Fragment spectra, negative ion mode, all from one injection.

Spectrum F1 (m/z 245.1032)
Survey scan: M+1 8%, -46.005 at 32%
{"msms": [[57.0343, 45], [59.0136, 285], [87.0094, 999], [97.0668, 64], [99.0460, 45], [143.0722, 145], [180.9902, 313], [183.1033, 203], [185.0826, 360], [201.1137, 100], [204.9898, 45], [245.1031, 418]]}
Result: Composition C11H17O6-; not identified further. (p = 1.00). Observed at 814 s. CE 30.
Peaks:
- 245.1031 precursor
- 201.1137 C10H17O4- (loss of CO2)
- 185.0826 C9H13O4- (loss of C2H4O2)
- 183.1033 C10H15O3- (loss of CH2O3)
- 143.0722 C7H11O3- (loss of C4H6O3)
- 99.0460 C5H7O2- (loss of C6H10O4)
- 97.0668 C6H9O- (loss of C5H8O5)
- 87.0094 C3H3O3- (loss of C8H14O3)
- 59.0136 C2H3O2- (loss of C9H14O4)
- 57.0343 C3H5O- (loss of C8H12O5)

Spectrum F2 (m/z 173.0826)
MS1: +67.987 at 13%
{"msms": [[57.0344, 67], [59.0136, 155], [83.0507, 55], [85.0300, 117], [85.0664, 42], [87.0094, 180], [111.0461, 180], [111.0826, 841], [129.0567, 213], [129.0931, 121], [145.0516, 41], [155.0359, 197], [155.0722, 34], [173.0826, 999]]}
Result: Composition C8H13O4-; not identified further. (p = 0.90). Observed at 1298 s. CE 30.
Peaks:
- 173.0826 precursor
- 155.0722 C8H11O3- (loss of H2O)
- 145.0516 C6H9O4- (loss of C2H4)
- 129.0931 C7H13O2- (loss of CO2)
- 129.0567 C6H9O3- (loss of C2H4O)
- 111.0826 C7H11O- (loss of CH2O3)
- 111.0461 C6H7O2- (loss of C2H6O2)
- 87.0094 C3H3O3- (loss of C5H10O)
- 85.0664 C5H9O- (loss of C3H4O3)
- 85.0300 C4H5O2- (loss of C4H8O2)
- 83.0507 C5H7O- (loss of C3H6O3)
- 59.0136 C2H3O2- (loss of C6H10O2)
- 57.0344 C3H5O- (loss of C5H8O3)

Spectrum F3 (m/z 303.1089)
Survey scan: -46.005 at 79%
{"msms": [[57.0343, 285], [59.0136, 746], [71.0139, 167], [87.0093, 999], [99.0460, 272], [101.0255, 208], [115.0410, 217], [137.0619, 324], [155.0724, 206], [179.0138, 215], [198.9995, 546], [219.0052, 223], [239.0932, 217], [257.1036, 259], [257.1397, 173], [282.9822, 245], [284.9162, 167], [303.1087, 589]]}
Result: Composition C13H19O8-; not identified further. (p = 0.96). Observed at 1484 s. CE 30.
Peaks:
- 303.1087 precursor
- 257.1036 C12H17O6- (loss of CH2O2)
- 239.0932 C12H15O5- (loss of CH2O2 + H2O)
- 155.0724 C8H11O3- (loss of C5H8O5)
- 137.0619 C8H9O2- (loss of C5H10O6)
- 115.0410 C5H7O3- (loss of C8H12O5)
- 101.0255 C4H5O3-
- 99.0460 C5H7O2-
- 87.0093 C3H3O3-
- 71.0139 C3H3O2-
- 59.0136 C2H3O2-
- 57.0343 C3H5O-

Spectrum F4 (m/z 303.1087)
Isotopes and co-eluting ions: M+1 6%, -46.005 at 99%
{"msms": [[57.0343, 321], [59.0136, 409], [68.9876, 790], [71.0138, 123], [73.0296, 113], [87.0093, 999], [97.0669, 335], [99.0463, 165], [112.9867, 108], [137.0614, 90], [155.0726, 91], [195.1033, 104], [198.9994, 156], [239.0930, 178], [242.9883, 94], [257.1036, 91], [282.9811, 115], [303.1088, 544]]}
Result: Composition C13H19O8-; not identified further. (p = 0.91). Observed at 860 s. CE 30.
Peaks:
- 303.1088 precursor
- 257.1036 C12H17O6- (loss of CH2O2)
- 239.0930 C12H15O5- (loss of CH2O2 + H2O)
- 195.1033 C11H15O3- (loss of C2H4O5)
- 137.0614 C8H9O2- (loss of C5H10O6)
- 97.0669 C6H9O-
- 87.0093 C3H3O3-
- 73.0296 C3H5O2-
- 71.0138 C3H3O2-
- 59.0136 C2H3O2-
- 57.0343 C3H5O-

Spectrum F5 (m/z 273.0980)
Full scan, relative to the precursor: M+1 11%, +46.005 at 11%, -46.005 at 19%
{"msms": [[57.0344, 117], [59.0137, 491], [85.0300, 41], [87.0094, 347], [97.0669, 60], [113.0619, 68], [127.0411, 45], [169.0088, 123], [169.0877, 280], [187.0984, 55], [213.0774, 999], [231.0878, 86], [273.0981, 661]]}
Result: Composition C12H17O7-; not identified further. (p = 0.99). Observed at 808 s. CE 30.
Peaks:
- 273.0981 precursor
- 231.0878 C10H15O6- (loss of C2H2O)
- 213.0774 C10H13O5- (loss of C2H4O2)
- 187.0984 C9H15O4- (loss of C3H2O3)
- 169.0877 C9H13O3- (loss of C3H4O4)
- 127.0411 C6H7O3- (loss of C6H10O4)
- 113.0619 C6H9O2- (loss of C6H8O5)
- 97.0669 C6H9O- (loss of C6H8O6)
- 87.0094 C3H3O3- (loss of C9H14O4)
- 85.0300 C4H5O2- (loss of C8H12O5)
- 59.0137 C2H3O2-
- 57.0344 C3H5O-

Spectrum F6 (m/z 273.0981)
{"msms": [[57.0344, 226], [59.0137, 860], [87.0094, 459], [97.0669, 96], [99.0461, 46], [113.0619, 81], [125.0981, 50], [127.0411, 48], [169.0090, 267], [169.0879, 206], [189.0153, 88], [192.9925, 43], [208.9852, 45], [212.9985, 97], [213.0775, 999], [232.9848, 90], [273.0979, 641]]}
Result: Composition C12H17O7-; not identified further. (p = 0.99). Observed at 1511 s. CE 30.
Peaks:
- 273.0979 precursor
- 213.0775 C10H13O5- (loss of C2H4O2)
- 169.0879 C9H13O3- (loss of C3H4O4)
- 127.0411 C6H7O3- (loss of C6H10O4)
- 125.0981 C8H13O- (loss of C4H4O6)
- 113.0619 C6H9O2- (loss of C6H8O5)
- 99.0461 C5H7O2- (loss of C7H10O5)
- 97.0669 C6H9O- (loss of C6H8O6)
- 87.0094 C3H3O3- (loss of C9H14O4)
- 59.0137 C2H3O2-
- 57.0344 C3H5O-

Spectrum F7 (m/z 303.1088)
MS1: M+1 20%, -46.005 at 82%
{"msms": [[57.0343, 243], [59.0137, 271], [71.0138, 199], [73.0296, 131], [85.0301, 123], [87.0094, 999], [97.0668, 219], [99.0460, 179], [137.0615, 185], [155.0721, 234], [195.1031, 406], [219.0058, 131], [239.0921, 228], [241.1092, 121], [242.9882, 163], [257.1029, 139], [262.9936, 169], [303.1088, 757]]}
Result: Composition C13H19O8-; not identified further. (p = 0.91). Observed at 792 s. CE 30.
Peaks:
- 303.1088 precursor
- 257.1029 C12H17O6- (loss of CH2O2)
- 241.1092 C12H17O5- (loss of CH2O3)
- 239.0921 C12H15O5- (loss of CH2O2 + H2O)
- 195.1031 C11H15O3- (loss of C2H4O5)
- 155.0721 C8H11O3- (loss of C5H8O5)
- 137.0615 C8H9O2- (loss of C5H10O6)
- 99.0460 C5H7O2-
- 97.0668 C6H9O-
- 87.0094 C3H3O3-
- 85.0301 C4H5O2-
- 73.0296 C3H5O2-
- 71.0138 C3H3O2-
- 59.0137 C2H3O2-
- 57.0343 C3H5O-

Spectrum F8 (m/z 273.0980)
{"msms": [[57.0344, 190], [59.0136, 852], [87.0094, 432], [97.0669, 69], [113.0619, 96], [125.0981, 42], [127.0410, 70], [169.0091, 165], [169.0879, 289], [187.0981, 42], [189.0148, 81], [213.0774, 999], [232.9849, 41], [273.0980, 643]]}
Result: Composition C12H17O7-; not identified further. (p = 0.99). Observed at 1028 s. CE 30.
Peaks:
- 273.0980 precursor
- 213.0774 C10H13O5- (loss of C2H4O2)
- 187.0981 C9H15O4- (loss of C3H2O3)
- 169.0879 C9H13O3- (loss of C3H4O4)
- 127.0410 C6H7O3- (loss of C6H10O4)
- 125.0981 C8H13O- (loss of C4H4O6)
- 113.0619 C6H9O2- (loss of C6H8O5)
- 97.0669 C6H9O- (loss of C6H8O6)
- 87.0094 C3H3O3- (loss of C9H14O4)
- 59.0136 C2H3O2-
- 57.0344 C3H5O-

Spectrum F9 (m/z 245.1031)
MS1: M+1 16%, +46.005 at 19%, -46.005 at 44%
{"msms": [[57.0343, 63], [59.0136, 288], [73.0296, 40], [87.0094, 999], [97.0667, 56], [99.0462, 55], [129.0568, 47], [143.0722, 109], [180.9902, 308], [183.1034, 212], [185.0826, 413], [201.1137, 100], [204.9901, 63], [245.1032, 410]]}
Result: Composition C11H17O6-; not identified further. (p = 1.00). Observed at 711 s. CE 30.
Peaks:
- 245.1032 precursor
- 201.1137 C10H17O4- (loss of CO2)
- 185.0826 C9H13O4- (loss of C2H4O2)
- 183.1034 C10H15O3- (loss of CH2O3)
- 143.0722 C7H11O3- (loss of C4H6O3)
- 129.0568 C6H9O3- (loss of C5H8O3)
- 97.0667 C6H9O- (loss of C5H8O5)
- 87.0094 C3H3O3- (loss of C8H14O3)
- 73.0296 C3H5O2- (loss of C8H12O4)
- 59.0136 C2H3O2- (loss of C9H14O4)
- 57.0343 C3H5O- (loss of C8H12O5)

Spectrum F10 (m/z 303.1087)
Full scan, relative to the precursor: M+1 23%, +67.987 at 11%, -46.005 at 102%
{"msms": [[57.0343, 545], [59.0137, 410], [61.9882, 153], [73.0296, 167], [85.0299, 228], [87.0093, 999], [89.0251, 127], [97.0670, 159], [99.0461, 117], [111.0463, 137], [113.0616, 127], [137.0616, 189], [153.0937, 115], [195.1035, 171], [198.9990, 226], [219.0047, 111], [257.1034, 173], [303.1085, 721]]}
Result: Composition C13H19O8-; not identified further. (p = 0.91). Observed at 827 s. CE 30.
Peaks:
- 303.1085 precursor
- 257.1034 C12H17O6- (loss of CH2O2)
- 195.1035 C11H15O3- (loss of C2H4O5)
- 137.0616 C8H9O2- (loss of C5H10O6)
- 113.0616 C6H9O2- (loss of C7H10O6)
- 99.0461 C5H7O2-
- 89.0251 C3H5O3-
- 87.0093 C3H3O3-
- 85.0299 C4H5O2-
- 73.0296 C3H5O2-
- 59.0137 C2H3O2-
- 57.0343 C3H5O-

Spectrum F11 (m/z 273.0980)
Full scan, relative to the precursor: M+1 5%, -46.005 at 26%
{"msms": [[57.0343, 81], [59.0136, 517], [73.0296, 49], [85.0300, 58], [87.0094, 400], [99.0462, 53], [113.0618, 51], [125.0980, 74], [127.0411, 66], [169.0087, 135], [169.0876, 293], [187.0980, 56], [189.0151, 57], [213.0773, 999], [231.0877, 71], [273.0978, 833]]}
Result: Composition C12H17O7-; not identified further. (p = 0.99). Observed at 939 s. CE 30.
Peaks:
- 273.0978 precursor
- 231.0877 C10H15O6- (loss of C2H2O)
- 213.0773 C10H13O5- (loss of C2H4O2)
- 187.0980 C9H15O4- (loss of C3H2O3)
- 169.0876 C9H13O3- (loss of C3H4O4)
- 127.0411 C6H7O3- (loss of C6H10O4)
- 125.0980 C8H13O- (loss of C4H4O6)
- 113.0618 C6H9O2- (loss of C6H8O5)
- 99.0462 C5H7O2- (loss of C7H10O5)
- 87.0094 C3H3O3- (loss of C9H14O4)
- 85.0300 C4H5O2- (loss of C8H12O5)
- 73.0296 C3H5O2-
- 59.0136 C2H3O2-
- 57.0343 C3H5O-

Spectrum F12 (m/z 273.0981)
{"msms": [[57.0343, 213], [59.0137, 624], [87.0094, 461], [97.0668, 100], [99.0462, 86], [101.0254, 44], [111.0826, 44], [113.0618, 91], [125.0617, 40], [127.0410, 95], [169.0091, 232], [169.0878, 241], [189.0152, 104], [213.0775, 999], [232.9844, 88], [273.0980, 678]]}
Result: Composition C12H17O7-; not identified further. (p = 0.99). Observed at 1443 s. CE 30.
Peaks:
- 273.0980 precursor
- 213.0775 C10H13O5- (loss of C2H4O2)
- 169.0878 C9H13O3- (loss of C3H4O4)
- 127.0410 C6H7O3- (loss of C6H10O4)
- 125.0617 C7H9O2- (loss of C5H8O5)
- 113.0618 C6H9O2- (loss of C6H8O5)
- 111.0826 C7H11O- (loss of C5H6O6)
- 101.0254 C4H5O3- (loss of C8H12O4)
- 99.0462 C5H7O2- (loss of C7H10O5)
- 97.0668 C6H9O- (loss of C6H8O6)
- 87.0094 C3H3O3- (loss of C9H14O4)
- 59.0137 C2H3O2-
- 57.0343 C3H5O-

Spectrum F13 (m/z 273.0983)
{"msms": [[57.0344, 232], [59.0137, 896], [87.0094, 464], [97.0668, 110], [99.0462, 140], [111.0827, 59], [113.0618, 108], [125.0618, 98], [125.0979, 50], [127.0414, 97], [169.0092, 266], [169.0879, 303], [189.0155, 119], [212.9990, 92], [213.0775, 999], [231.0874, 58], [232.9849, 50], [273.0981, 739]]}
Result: Composition C12H17O7-; not identified further. (p = 0.99). Observed at 1406 s. CE 30.
Peaks:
- 273.0981 precursor
- 231.0874 C10H15O6- (loss of C2H2O)
- 213.0775 C10H13O5- (loss of C2H4O2)
- 169.0879 C9H13O3- (loss of C3H4O4)
- 125.0979 C8H13O- (loss of C4H4O6)
- 125.0618 C7H9O2- (loss of C5H8O5)
- 113.0618 C6H9O2- (loss of C6H8O5)
- 99.0462 C5H7O2- (loss of C7H10O5)
- 97.0668 C6H9O- (loss of C6H8O6)
- 87.0094 C3H3O3- (loss of C9H14O4)
- 59.0137 C2H3O2-
- 57.0344 C3H5O-

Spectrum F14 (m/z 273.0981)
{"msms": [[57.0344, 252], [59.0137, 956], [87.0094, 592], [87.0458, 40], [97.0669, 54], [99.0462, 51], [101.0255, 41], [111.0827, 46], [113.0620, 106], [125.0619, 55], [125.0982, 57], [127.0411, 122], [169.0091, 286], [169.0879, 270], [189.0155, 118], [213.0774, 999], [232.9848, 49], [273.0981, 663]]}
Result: Composition C12H17O7-; not identified further. (p = 0.99). Observed at 1370 s. CE 30.
Peaks:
- 273.0981 precursor
- 213.0774 C10H13O5- (loss of C2H4O2)
- 169.0879 C9H13O3- (loss of C3H4O4)
- 127.0411 C6H7O3- (loss of C6H10O4)
- 125.0982 C8H13O- (loss of C4H4O6)
- 125.0619 C7H9O2- (loss of C5H8O5)
- 97.0669 C6H9O- (loss of C6H8O6)
- 87.0458 C4H7O2- (loss of C8H10O5)
- 87.0094 C3H3O3- (loss of C9H14O4)
- 59.0137 C2H3O2-
- 57.0344 C3H5O-

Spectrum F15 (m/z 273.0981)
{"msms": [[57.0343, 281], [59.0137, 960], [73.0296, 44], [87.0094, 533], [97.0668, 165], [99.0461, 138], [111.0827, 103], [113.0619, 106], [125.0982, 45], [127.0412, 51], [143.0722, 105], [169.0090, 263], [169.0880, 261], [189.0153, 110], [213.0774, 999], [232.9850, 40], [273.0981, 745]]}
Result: Composition C12H17O7-; not identified further. (p = 0.99). Observed at 1478 s. CE 30.
Peaks:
- 273.0981 precursor
- 213.0774 C10H13O5- (loss of C2H4O2)
- 169.0880 C9H13O3- (loss of C3H4O4)
- 143.0722 C7H11O3- (loss of C5H6O4)
- 125.0982 C8H13O- (loss of C4H4O6)
- 113.0619 C6H9O2- (loss of C6H8O5)
- 99.0461 C5H7O2- (loss of C7H10O5)
- 97.0668 C6H9O- (loss of C6H8O6)
- 87.0094 C3H3O3- (loss of C9H14O4)
- 73.0296 C3H5O2-
- 59.0137 C2H3O2-
- 57.0343 C3H5O-

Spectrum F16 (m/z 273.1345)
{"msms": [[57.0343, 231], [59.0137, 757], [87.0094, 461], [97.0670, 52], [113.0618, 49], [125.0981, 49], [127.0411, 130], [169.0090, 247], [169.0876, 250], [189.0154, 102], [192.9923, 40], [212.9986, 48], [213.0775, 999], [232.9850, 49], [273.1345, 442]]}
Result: Composition C13H21O6-; not identified further. (p = 1.00). Observed at 1450 s. CE 30.
Peaks:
- 273.1345 precursor
- 213.0775 C10H13O5- (loss of C3H8O)
- 169.0876 C9H13O3- (loss of C4H8O3)
- 127.0411 C6H7O3- (loss of C7H14O3)
- 125.0981 C8H13O- (loss of C5H8O5)
- 113.0618 C6H9O2- (loss of C7H12O4)
- 87.0094 C3H3O3- (loss of C10H18O3)
- 59.0137 C2H3O2-
- 57.0343 C3H5O-

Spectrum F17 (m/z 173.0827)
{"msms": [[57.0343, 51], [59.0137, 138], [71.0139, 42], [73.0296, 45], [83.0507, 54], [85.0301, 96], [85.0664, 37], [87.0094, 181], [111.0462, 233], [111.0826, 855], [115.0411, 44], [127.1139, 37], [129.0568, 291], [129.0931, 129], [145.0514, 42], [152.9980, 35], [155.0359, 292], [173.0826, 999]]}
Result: Composition C8H13O4-; not identified further. (p = 0.90). Observed at 1494 s. CE 30.
Peaks:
- 173.0826 precursor
- 145.0514 C6H9O4- (loss of C2H4)
- 129.0931 C7H13O2- (loss of CO2)
- 129.0568 C6H9O3- (loss of C2H4O)
- 115.0411 C5H7O3- (loss of C3H6O)
- 111.0826 C7H11O- (loss of CH2O3)
- 111.0462 C6H7O2- (loss of C2H6O2)
- 87.0094 C3H3O3- (loss of C5H10O)
- 85.0664 C5H9O- (loss of C3H4O3)
- 85.0301 C4H5O2- (loss of C4H8O2)
- 83.0507 C5H7O- (loss of C3H6O3)
- 73.0296 C3H5O2- (loss of C5H8O2)
- 71.0139 C3H3O2- (loss of C5H10O2)
- 59.0137 C2H3O2- (loss of C6H10O2)
- 57.0343 C3H5O- (loss of C5H8O3)

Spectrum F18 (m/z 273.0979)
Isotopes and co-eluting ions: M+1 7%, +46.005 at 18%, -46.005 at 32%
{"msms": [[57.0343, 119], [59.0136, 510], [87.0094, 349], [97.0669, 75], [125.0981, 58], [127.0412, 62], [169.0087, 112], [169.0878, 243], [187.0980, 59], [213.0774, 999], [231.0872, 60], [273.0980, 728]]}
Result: Composition C12H17O7-; not identified further. (p = 0.99). Observed at 841 s. CE 30.
Peaks:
- 273.0980 precursor
- 231.0872 C10H15O6- (loss of C2H2O)
- 213.0774 C10H13O5- (loss of C2H4O2)
- 187.0980 C9H15O4- (loss of C3H2O3)
- 169.0878 C9H13O3- (loss of C3H4O4)
- 125.0981 C8H13O- (loss of C4H4O6)
- 97.0669 C6H9O- (loss of C6H8O6)
- 87.0094 C3H3O3- (loss of C9H14O4)
- 59.0136 C2H3O2-
- 57.0343 C3H5O-

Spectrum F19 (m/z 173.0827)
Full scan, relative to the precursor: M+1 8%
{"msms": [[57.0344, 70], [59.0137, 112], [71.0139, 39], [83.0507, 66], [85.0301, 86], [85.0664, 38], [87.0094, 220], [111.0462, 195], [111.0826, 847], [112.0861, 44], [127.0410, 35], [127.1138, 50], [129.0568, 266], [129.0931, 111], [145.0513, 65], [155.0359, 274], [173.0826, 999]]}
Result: Composition C8H13O4-; not identified further. (p = 0.90). Observed at 1433 s. CE 30.
Peaks:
- 173.0826 precursor
- 145.0513 C6H9O4- (loss of C2H4)
- 129.0931 C7H13O2- (loss of CO2)
- 127.0410 C6H7O3- (loss of C2H6O)
- 111.0826 C7H11O- (loss of CH2O3)
- 111.0462 C6H7O2- (loss of C2H6O2)
- 87.0094 C3H3O3- (loss of C5H10O)
- 85.0664 C5H9O- (loss of C3H4O3)
- 85.0301 C4H5O2- (loss of C4H8O2)
- 83.0507 C5H7O- (loss of C3H6O3)
- 71.0139 C3H3O2- (loss of C5H10O2)
- 59.0137 C2H3O2- (loss of C6H10O2)
- 57.0344 C3H5O- (loss of C5H8O3)

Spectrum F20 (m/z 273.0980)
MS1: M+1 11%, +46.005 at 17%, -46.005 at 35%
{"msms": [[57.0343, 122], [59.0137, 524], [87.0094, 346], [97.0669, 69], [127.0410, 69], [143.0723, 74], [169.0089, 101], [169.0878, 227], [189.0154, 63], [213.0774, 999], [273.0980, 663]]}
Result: Composition C12H17O7-; not identified further. (p = 0.99). Observed at 775 s. CE 30.
Peaks:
- 273.0980 precursor
- 213.0774 C10H13O5- (loss of C2H4O2)
- 169.0878 C9H13O3- (loss of C3H4O4)
- 143.0723 C7H11O3- (loss of C5H6O4)
- 127.0410 C6H7O3- (loss of C6H10O4)
- 97.0669 C6H9O- (loss of C6H8O6)
- 87.0094 C3H3O3- (loss of C9H14O4)
- 59.0137 C2H3O2-
- 57.0343 C3H5O-

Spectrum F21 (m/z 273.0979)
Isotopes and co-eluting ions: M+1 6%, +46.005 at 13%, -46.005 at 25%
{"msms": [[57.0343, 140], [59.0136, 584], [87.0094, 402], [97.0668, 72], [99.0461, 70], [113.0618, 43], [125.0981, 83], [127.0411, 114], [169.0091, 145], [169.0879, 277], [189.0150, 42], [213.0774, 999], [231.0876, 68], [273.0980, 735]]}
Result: Composition C12H17O7-; not identified further. (p = 0.99). Observed at 743 s. CE 30.
Peaks:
- 273.0980 precursor
- 231.0876 C10H15O6- (loss of C2H2O)
- 213.0774 C10H13O5- (loss of C2H4O2)
- 169.0879 C9H13O3- (loss of C3H4O4)
- 127.0411 C6H7O3- (loss of C6H10O4)
- 125.0981 C8H13O- (loss of C4H4O6)
- 113.0618 C6H9O2- (loss of C6H8O5)
- 99.0461 C5H7O2- (loss of C7H10O5)
- 97.0668 C6H9O- (loss of C6H8O6)
- 87.0094 C3H3O3- (loss of C9H14O4)
- 59.0136 C2H3O2-
- 57.0343 C3H5O-

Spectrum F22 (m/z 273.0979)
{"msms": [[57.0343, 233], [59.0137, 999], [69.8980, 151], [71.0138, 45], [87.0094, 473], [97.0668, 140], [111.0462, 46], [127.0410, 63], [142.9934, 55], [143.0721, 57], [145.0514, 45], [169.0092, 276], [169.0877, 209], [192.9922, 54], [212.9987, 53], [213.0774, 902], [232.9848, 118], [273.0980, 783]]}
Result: Composition C12H17O7-; not identified further. (p = 0.99). Observed at 1333 s. CE 30.
Peaks:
- 273.0980 precursor
- 213.0774 C10H13O5- (loss of C2H4O2)
- 169.0877 C9H13O3- (loss of C3H4O4)
- 145.0514 C6H9O4- (loss of C6H8O3)
- 143.0721 C7H11O3- (loss of C5H6O4)
- 127.0410 C6H7O3- (loss of C6H10O4)
- 111.0462 C6H7O2- (loss of C6H10O5)
- 97.0668 C6H9O- (loss of C6H8O6)
- 87.0094 C3H3O3- (loss of C9H14O4)
- 71.0138 C3H3O2-
- 59.0137 C2H3O2-
- 57.0343 C3H5O-

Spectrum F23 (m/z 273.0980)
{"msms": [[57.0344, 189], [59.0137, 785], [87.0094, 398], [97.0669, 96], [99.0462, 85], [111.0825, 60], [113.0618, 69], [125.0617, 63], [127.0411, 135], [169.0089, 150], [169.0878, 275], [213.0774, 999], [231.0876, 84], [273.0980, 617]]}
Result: Composition C12H17O7-; not identified further. (p = 0.99). Observed at 972 s. CE 30.
Peaks:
- 273.0980 precursor
- 231.0876 C10H15O6- (loss of C2H2O)
- 213.0774 C10H13O5- (loss of C2H4O2)
- 169.0878 C9H13O3- (loss of C3H4O4)
- 127.0411 C6H7O3- (loss of C6H10O4)
- 125.0617 C7H9O2- (loss of C5H8O5)
- 113.0618 C6H9O2- (loss of C6H8O5)
- 111.0825 C7H11O- (loss of C5H6O6)
- 99.0462 C5H7O2- (loss of C7H10O5)
- 97.0669 C6H9O- (loss of C6H8O6)
- 87.0094 C3H3O3- (loss of C9H14O4)
- 59.0137 C2H3O2-
- 57.0344 C3H5O-

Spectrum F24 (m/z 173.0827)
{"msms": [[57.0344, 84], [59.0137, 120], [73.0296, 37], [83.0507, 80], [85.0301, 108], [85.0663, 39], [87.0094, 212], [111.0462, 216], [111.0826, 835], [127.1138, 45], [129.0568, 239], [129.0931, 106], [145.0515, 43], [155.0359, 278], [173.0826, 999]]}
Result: Composition C8H13O4-; not identified further. (p = 0.90). Observed at 1528 s. CE 30.
Peaks:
- 173.0826 precursor
- 145.0515 C6H9O4- (loss of C2H4)
- 129.0931 C7H13O2- (loss of CO2)
- 129.0568 C6H9O3- (loss of C2H4O)
- 111.0826 C7H11O- (loss of CH2O3)
- 111.0462 C6H7O2- (loss of C2H6O2)
- 87.0094 C3H3O3- (loss of C5H10O)
- 85.0663 C5H9O- (loss of C3H4O3)
- 85.0301 C4H5O2- (loss of C4H8O2)
- 83.0507 C5H7O- (loss of C3H6O3)
- 73.0296 C3H5O2- (loss of C5H8O2)
- 59.0137 C2H3O2- (loss of C6H10O2)
- 57.0344 C3H5O- (loss of C5H8O3)

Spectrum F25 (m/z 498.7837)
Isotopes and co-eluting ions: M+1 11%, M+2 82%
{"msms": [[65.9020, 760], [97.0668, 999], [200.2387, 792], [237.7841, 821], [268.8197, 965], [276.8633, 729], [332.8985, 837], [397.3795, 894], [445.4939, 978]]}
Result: Unknown. Observed at 1061 s. CE 30.

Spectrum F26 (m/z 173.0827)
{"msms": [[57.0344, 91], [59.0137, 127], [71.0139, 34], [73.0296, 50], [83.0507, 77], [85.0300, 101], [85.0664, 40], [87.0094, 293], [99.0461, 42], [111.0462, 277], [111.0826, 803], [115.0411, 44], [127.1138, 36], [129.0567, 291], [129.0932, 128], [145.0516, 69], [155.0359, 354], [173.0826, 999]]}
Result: Composition C8H13O4-; not identified further. (p = 0.90). Observed at 1377 s. CE 30.
Peaks:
- 173.0826 precursor
- 145.0516 C6H9O4- (loss of C2H4)
- 129.0567 C6H9O3- (loss of C2H4O)
- 115.0411 C5H7O3- (loss of C3H6O)
- 111.0826 C7H11O- (loss of CH2O3)
- 111.0462 C6H7O2- (loss of C2H6O2)
- 99.0461 C5H7O2- (loss of C3H6O2)
- 87.0094 C3H3O3- (loss of C5H10O)
- 85.0664 C5H9O- (loss of C3H4O3)
- 85.0300 C4H5O2- (loss of C4H8O2)
- 83.0507 C5H7O- (loss of C3H6O3)
- 73.0296 C3H5O2- (loss of C5H8O2)
- 71.0139 C3H3O2- (loss of C5H10O2)
- 59.0137 C2H3O2- (loss of C6H10O2)
- 57.0344 C3H5O- (loss of C5H8O3)

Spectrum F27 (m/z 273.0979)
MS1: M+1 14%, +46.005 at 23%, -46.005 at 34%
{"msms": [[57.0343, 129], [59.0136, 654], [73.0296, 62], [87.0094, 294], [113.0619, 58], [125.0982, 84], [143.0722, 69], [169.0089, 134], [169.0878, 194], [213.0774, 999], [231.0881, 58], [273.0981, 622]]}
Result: Composition C12H17O7-; not identified further. (p = 0.99). Observed at 873 s. CE 30.
Peaks:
- 273.0981 precursor
- 231.0881 C10H15O6- (loss of C2H2O)
- 213.0774 C10H13O5- (loss of C2H4O2)
- 169.0878 C9H13O3- (loss of C3H4O4)
- 143.0722 C7H11O3- (loss of C5H6O4)
- 125.0982 C8H13O- (loss of C4H4O6)
- 87.0094 C3H3O3- (loss of C9H14O4)
- 73.0296 C3H5O2-
- 59.0136 C2H3O2-
- 57.0343 C3H5O-

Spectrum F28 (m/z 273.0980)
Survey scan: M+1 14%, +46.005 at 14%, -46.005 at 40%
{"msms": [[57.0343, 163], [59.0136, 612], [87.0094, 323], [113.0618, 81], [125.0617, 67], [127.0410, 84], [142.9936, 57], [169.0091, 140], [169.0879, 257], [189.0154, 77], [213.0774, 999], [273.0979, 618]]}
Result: Composition C12H17O7-; not identified further. (p = 0.99). Observed at 905 s. CE 30.
Peaks:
- 273.0979 precursor
- 213.0774 C10H13O5- (loss of C2H4O2)
- 169.0879 C9H13O3- (loss of C3H4O4)
- 127.0410 C6H7O3- (loss of C6H10O4)
- 125.0617 C7H9O2- (loss of C5H8O5)
- 113.0618 C6H9O2- (loss of C6H8O5)
- 87.0094 C3H3O3- (loss of C9H14O4)
- 59.0136 C2H3O2-
- 57.0343 C3H5O-

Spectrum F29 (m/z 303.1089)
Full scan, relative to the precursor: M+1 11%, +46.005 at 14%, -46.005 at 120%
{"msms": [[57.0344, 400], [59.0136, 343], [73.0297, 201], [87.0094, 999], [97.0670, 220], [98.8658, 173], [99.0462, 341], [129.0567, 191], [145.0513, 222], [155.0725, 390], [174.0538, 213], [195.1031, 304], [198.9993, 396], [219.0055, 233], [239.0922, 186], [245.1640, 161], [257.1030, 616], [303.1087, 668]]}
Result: Composition C13H19O8-; not identified further. (p = 0.91). Observed at 1389 s. CE 30.
Peaks:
- 303.1087 precursor
- 257.1030 C12H17O6- (loss of CH2O2)
- 239.0922 C12H15O5- (loss of CH2O2 + H2O)
- 195.1031 C11H15O3- (loss of C2H4O5)
- 145.0513 C6H9O4- (loss of C7H10O4)
- 129.0567 C6H9O3- (loss of C7H10O5)
- 87.0094 C3H3O3-
- 73.0297 C3H5O2-
- 59.0136 C2H3O2-
- 57.0344 C3H5O-

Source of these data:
Organism or sample type: Homo sapiens
MS platform: Thermo Q Exactive Orbitrap
Preparation in this study: Cells scraped, lipids extracted with methanol/MTBE/water, upper phase dried; reversed-phase C18 LC on Thermo Q Exactive Orbitrap with positive/negative polarity switching.
This injection: extract: methanol/MTBE/water lipid extraction (upper MTBE phase); strain: MiaPaCa-2; material: pancreatic cancer cells; chromatography: Reversed phase; Cadenza CD-C18 HPLC column (3.0 μm) 2.0 mm i.d. x 150 mm length (Imtakt, CD025)
Data set: The effects of cystine limitation stress adaptation (CLSA) to lipidomics changes in pancreatic cancer cells
